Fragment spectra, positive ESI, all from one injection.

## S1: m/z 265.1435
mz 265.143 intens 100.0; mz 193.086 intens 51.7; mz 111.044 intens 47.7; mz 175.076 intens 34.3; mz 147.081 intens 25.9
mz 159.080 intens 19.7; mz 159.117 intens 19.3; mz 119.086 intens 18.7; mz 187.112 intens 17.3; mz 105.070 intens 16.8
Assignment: The ion is C15H21O4+. Observed at 148 s.
Fragment ions: 105.070 = C8H9+ (loss of C7H12O4) | 111.044 = C6H7O2+ (loss of C9H14O2) | 119.086 = C9H11+ (loss of C6H10O4) | 147.081 = C10H11O+ (loss of C5H10O3) | 159.080 = C11H11O+ (loss of C4H10O3) | 159.117 = C12H15+ (loss of C3H6O4) | 175.076 = C11H11O2+ (loss of C4H10O2) | 187.112 = C13H15O+ (loss of C2H6O3) | 193.086 = C11H13O3+ (loss of C4H8O) | 265.143 = C15H21O4+ precursor

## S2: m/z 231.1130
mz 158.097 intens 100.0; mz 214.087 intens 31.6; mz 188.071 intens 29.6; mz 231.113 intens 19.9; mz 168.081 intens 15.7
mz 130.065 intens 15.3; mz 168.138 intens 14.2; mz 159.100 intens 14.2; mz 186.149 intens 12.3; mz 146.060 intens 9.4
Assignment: C13H14N2O2, seen as [M+H]+. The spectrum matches Tetrahydroharman-3-carboxylic acid, CC1NC(C(=O)O)Cc2c1[nH]c1ccccc21 (MSI level 2). No standard was run, so an isomer is possible. Observed at 139 s.
Fragment ions: 130.065 = C9H8N+ indolylmethyl (quinolinium) | 146.060 = C9H8NO+ (loss of C4H7NO) | 158.097 = C11H12N+ (loss of C2H3NO2) | 168.081 = C12H10N+ (loss of CH5NO2) | 188.071 = C11H10NO2+ (loss of C2H5N) | 214.087 = C13H12NO2+ (loss of NH3) | 231.113 = C13H15N2O2+ precursor

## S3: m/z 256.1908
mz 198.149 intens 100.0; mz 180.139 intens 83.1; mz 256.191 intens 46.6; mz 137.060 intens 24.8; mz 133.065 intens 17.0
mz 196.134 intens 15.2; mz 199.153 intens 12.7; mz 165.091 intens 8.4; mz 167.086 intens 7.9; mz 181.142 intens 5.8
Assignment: Likely formula C14H25NO3 ([M+H]+, ion C14H26NO3+). Observed at 143 s.
Possible structures for C14H25NO3 [M+H]+ (probability): CC(=O)CC(C)NCC1(CC(=O)O)CCCCC1 (in silico) (0.19) | other (0.81)
Fragment ions: 133.065 = C9H9O+ (loss of C5H17NO2) | 137.060 = C8H9O2+ (loss of C6H17NO) | 180.139 = C11H18NO+ (loss of C3H8O2) | 196.134 = C11H18NO2+ (loss of C3H8O) | 198.149 = C11H20NO2+ (loss of C3H6O) | 256.191 = C14H26NO3+ precursor

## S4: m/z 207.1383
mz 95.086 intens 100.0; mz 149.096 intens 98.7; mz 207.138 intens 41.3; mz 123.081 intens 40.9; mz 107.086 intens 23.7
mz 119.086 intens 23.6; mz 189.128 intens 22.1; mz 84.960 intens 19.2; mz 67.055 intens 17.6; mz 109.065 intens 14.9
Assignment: The ion is C13H19O2+. Observed at 141 s.
Fragment ions: 67.055 = C5H7+ (loss of C8H12O2) | 95.086 = C7H11+ (loss of C6H8O2) | 107.086 = C8H11+ (loss of C5H8O2) | 109.065 = C7H9O+ (loss of C6H10O) | 119.086 = C9H11+ (loss of C4H8O2) | 123.081 = C8H11O+ (loss of C5H8O) | 149.096 = C10H13O+ (loss of C3H6O) | 189.128 = C13H17O+ (loss of H2O) | 207.138 = C13H19O2+ precursor

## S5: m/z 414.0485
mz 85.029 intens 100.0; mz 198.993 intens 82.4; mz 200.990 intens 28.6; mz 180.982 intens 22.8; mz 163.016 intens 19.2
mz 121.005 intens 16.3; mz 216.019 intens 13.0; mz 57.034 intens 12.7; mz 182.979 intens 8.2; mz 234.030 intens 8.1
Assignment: The ion is C12H23Cl3NO8+. Class: Organooxygen compounds. Observed at 144 s.
Fragment ions: 57.034 = C3H5O+ | 85.029 = C4H5O2+ | 121.005 = C4H6ClO2+ | 163.016 = C6H8ClO3+ | 180.982 = C6H7Cl2O2+ | 198.993 = C6H9Cl2O3+ | 216.019 = C6H12Cl2NO3+ (loss of C6H11ClO5) | 234.030 = C6H14Cl2NO4+ (loss of C6H9ClO4)

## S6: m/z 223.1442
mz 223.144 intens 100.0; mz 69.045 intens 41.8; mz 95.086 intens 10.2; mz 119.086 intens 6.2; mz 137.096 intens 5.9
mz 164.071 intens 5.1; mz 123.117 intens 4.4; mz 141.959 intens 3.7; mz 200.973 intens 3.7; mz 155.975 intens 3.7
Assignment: The ion is C12H19N2O2+. Observed at 139 s.
Fragment ions: 69.045 = C3H5N2+ (loss of C9H14O2) | 95.086 = C7H11+ (loss of C5H8N2O2) | 119.086 = C9H11+ (loss of C3H8N2O2) | 123.117 = C9H15+ (loss of C3H4N2O2) | 137.096 = C9H13O+ (loss of C3H6N2O) | 164.071 = C9H10NO2+ (loss of C3H9N) | 223.144 = C12H19N2O2+ precursor

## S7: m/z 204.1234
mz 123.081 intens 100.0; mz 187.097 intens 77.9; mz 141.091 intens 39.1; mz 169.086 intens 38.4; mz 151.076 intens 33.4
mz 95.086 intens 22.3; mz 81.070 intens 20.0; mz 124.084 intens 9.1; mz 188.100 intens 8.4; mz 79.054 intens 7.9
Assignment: The ion is C9H18NO4+. Observed at 145 s.
Fragment ions: 79.054 = C6H7+ (loss of C3H11NO4) | 81.070 = C6H9+ (loss of C3H9NO4) | 95.086 = C7H11+ (loss of C2H7NO4) | 123.081 = C8H11O+ (loss of CH7NO3) | 141.091 = C8H13O2+ (loss of CH5NO2) | 151.076 = C9H11O2+ (loss of 2 H2O + NH3) | 169.086 = C9H13O3+ (loss of H2O + NH3) | 187.097 = C9H15O4+ (loss of NH3)

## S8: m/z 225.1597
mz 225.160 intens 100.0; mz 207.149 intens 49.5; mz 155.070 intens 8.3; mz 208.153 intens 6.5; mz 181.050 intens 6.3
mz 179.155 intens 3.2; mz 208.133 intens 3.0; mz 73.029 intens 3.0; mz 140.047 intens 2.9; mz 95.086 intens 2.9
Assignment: The ion is C12H21N2O2+. Observed at 142 s.
Fragment ions: 73.029 = C3H5O2+ (loss of C9H16N2) | 95.086 = C7H11+ (loss of C5H10N2O2) | 179.155 = C11H19N2+ (loss of CH2O2) | 207.149 = C12H19N2O+ (loss of H2O) | 208.133 = C12H18NO2+ (loss of NH3) | 225.160 = C12H21N2O2+ precursor

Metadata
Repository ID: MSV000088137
